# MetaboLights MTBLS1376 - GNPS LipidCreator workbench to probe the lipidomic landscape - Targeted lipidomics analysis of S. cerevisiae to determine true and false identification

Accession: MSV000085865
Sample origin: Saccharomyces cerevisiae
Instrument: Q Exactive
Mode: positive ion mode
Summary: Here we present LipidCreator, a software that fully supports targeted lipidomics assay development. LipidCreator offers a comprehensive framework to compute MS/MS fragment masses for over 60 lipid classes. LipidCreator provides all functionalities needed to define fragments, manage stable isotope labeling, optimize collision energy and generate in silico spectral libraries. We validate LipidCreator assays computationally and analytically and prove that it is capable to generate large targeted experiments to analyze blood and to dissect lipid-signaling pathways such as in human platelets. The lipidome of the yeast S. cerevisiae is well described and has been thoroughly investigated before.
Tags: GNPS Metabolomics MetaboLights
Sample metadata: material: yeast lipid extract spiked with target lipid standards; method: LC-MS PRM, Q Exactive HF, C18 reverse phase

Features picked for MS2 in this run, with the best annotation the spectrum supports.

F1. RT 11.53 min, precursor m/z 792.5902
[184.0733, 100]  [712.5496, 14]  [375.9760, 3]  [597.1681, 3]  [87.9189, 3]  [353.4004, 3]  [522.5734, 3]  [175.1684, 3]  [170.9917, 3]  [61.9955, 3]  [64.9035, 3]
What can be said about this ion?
Lipid: PC O-38:6 (C46H82NO7P, [M+H]+).

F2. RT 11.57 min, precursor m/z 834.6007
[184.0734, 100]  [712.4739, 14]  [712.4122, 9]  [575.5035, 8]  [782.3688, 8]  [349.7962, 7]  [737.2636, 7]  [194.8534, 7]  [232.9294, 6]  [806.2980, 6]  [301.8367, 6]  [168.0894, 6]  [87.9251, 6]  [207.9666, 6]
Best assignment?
Level 3: PC 40:6 | C48H84NO8P | [M+H]+.

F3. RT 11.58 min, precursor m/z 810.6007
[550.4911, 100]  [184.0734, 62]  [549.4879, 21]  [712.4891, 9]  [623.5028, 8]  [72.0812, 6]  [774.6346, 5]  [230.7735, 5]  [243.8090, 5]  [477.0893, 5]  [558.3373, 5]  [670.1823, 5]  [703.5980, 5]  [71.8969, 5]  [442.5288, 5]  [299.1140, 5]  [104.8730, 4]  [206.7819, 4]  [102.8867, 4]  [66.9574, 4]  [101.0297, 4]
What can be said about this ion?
Level 3: PC 38:4 | C46H84NO8P | [M+H]+. Only the total of carbons and double bonds is known.

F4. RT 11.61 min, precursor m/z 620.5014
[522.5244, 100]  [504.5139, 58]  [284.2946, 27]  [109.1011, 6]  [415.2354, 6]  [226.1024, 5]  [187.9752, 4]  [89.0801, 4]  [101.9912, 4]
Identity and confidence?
[M+H]+ of CerP 34:0;O2, C34H70NO6P. (p = 0.93)

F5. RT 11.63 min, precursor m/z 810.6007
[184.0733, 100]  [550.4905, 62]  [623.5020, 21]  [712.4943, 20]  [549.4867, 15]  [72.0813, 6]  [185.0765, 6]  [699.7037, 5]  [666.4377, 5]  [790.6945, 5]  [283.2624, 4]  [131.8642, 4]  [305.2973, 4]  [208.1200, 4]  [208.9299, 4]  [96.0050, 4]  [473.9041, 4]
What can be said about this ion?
Fragments are those of a phosphatidylcholine. Mass fits PC 38:4, C46H84NO8P, as [M+H]+.

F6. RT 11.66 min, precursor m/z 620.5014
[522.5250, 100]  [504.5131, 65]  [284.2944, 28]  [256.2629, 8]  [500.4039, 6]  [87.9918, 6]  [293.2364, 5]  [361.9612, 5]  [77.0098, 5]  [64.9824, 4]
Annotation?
Fragment formulas: 522.5250 C34H68NO2+, 284.2944 C18H38NO+, 256.2629 C16H34NO+. [M+H]+ of CerP 34:0;O2, C34H70NO6P. (p = 0.94)

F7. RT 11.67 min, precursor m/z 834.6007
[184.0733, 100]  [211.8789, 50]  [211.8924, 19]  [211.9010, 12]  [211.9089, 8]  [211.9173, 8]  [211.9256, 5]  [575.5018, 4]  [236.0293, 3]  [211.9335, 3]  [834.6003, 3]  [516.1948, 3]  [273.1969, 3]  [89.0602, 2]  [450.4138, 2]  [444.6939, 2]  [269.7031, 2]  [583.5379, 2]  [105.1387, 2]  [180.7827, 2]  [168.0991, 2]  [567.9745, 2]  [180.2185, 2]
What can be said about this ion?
[M+H]+ of PC 40:6, C48H84NO8P (rule-based lipid annotation).

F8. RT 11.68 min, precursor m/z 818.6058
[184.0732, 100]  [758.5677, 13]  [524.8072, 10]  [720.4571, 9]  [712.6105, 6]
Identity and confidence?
Level 3: PC O-40:7 | C48H84NO7P | [M+H]+.
